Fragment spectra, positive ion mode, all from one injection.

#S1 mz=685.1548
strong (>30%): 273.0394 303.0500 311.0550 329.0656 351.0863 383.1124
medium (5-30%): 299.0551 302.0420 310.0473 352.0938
Peaks explained: 351.0863 C20H15O6+, 303.0500 C15H11O7+, 273.0394 C14H9O6+. Ion C36H29O14+, likely [M+H]+ of C36H28O14; structure open. Estimated probability 0.98. It comes off at 440 s.

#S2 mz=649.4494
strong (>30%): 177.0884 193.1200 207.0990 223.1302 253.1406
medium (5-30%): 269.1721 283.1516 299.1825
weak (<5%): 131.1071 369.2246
Not annotated. It comes off at 442 s.

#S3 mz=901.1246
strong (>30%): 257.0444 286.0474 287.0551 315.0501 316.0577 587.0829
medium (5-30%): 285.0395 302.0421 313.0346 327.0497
Unknown. It comes off at 442 s.

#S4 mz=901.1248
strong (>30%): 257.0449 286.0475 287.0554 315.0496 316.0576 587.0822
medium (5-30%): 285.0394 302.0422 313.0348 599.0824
Unknown. It comes off at 444 s.

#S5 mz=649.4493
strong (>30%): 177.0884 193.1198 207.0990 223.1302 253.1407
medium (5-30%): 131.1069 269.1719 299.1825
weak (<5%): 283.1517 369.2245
Not annotated. It comes off at 446 s.

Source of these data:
Species: Podophyllum peltatum
Instrument: Orbitrap Fusion
Material: stem
Setting: botanical garden, adult live plants
Study: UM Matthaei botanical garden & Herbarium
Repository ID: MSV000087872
